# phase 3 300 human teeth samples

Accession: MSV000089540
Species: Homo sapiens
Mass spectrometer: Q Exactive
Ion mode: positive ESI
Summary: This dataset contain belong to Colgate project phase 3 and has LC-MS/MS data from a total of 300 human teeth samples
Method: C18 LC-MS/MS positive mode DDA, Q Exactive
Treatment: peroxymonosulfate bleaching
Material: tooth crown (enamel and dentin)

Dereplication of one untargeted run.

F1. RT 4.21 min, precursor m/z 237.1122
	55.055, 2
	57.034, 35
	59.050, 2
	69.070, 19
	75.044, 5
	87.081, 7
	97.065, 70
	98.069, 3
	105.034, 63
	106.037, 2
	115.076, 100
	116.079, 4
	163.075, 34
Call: Ion C13H17O4+, likely [M+H]+ of C13H16O4; structure open. Class: Benzene and substituted derivatives. (p = 0.93).
Annotated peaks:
- m/z 163.075 C10H11O2+
- m/z 115.076 C6H11O2+
- m/z 105.034 C7H5O+
- m/z 97.065 C6H9O+
- m/z 87.081 C5H11O+
- m/z 75.044 C3H7O2+
- m/z 69.070 C5H9+
- m/z 57.034 C3H5O+

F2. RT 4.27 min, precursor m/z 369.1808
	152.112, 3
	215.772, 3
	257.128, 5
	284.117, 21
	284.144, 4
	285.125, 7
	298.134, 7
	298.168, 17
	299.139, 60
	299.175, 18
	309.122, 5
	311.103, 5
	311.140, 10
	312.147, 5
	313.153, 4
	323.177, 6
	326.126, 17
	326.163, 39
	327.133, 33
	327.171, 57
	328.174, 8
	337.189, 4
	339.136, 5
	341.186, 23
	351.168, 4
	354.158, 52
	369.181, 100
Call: Ion C21H25N2O4+, likely [M+H]+ of C21H24N2O4; structure open. (p = 0.98).
Annotated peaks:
- m/z 369.181 C21H25N2O4+ precursor
- m/z 354.158 C20H22N2O4+•
- m/z 341.186 C20H25N2O3+
- m/z 339.136 C19H19N2O4+
- m/z 327.171 C19H23N2O3+
- m/z 327.133 C18H19N2O4+
- m/z 326.163 C19H22N2O3+•
- m/z 326.126 C18H18N2O4+•
- m/z 323.177 C20H23N2O2+
- m/z 311.140 C18H19N2O3+
- m/z 311.103 C17H15N2O4+
- m/z 299.175 C18H23N2O2+
- m/z 299.139 C17H19N2O3+
- m/z 298.168 C18H22N2O2+•
- m/z 285.125 C16H17N2O3+
- m/z 284.117 C16H16N2O3+•
- m/z 257.128 C15H17N2O2+

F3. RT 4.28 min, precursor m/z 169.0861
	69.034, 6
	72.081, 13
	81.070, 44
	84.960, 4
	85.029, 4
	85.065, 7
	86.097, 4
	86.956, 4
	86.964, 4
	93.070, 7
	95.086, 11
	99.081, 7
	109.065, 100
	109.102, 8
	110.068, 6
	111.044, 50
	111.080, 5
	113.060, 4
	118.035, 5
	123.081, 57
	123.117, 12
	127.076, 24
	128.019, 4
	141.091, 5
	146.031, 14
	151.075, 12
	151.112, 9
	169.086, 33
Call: Composition C9H13O3+; not identified further. (p = 1.00).
Annotated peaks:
- m/z 169.086 C9H13O3+ precursor
- m/z 151.075 C9H11O2+
- m/z 141.091 C8H13O2+
- m/z 127.076 C7H11O2+
- m/z 113.060 C6H9O2+
- m/z 111.080 C7H11O+
- m/z 111.044 C6H7O2+
- m/z 109.065 C7H9O+
- m/z 99.081 C6H11O+
- m/z 95.086 C7H11+
- m/z 93.070 C7H9+
- m/z 85.065 C5H9O+
- m/z 81.070 C6H9+
- m/z 69.034 C4H5O+

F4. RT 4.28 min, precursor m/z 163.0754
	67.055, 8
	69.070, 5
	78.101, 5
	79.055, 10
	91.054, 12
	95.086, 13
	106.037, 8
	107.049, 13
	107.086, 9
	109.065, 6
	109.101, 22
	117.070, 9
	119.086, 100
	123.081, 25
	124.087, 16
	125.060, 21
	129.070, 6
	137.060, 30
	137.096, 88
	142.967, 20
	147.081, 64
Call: Composition C10H11O2+; not identified further. (p = 0.97).
Annotated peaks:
- m/z 137.060 C8H9O2+
- m/z 125.060 C7H9O2+
- m/z 119.086 C9H11+
- m/z 117.070 C9H9+
- m/z 109.065 C7H9O+
- m/z 107.086 C8H11+
- m/z 107.049 C7H7O+
- m/z 91.054 C7H7+
- m/z 79.055 C6H7+
- m/z 67.055 C5H7+

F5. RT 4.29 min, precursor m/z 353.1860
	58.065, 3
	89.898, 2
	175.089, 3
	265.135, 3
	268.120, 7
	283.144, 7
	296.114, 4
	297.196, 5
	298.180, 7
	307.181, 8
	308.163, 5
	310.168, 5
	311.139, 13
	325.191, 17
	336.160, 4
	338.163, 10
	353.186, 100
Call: Ion C21H25N2O3+, likely [M+H]+ of C21H24N2O3; structure open. (p = 0.94).
Annotated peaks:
- m/z 353.186 C21H25N2O3+ precursor
- m/z 338.163 C20H22N2O3+•
- m/z 336.160 C21H22NO3+
- m/z 325.191 C20H25N2O2+
- m/z 311.139 C18H19N2O3+
- m/z 310.168 C19H22N2O2+•
- m/z 307.181 C20H23N2O+
- m/z 298.180 C19H24NO2+
- m/z 297.196 C19H25N2O+
- m/z 283.144 C17H19N2O2+
- m/z 268.120 C16H16N2O2+•
- m/z 265.135 C17H17N2O+
- m/z 58.065 C3H8N+
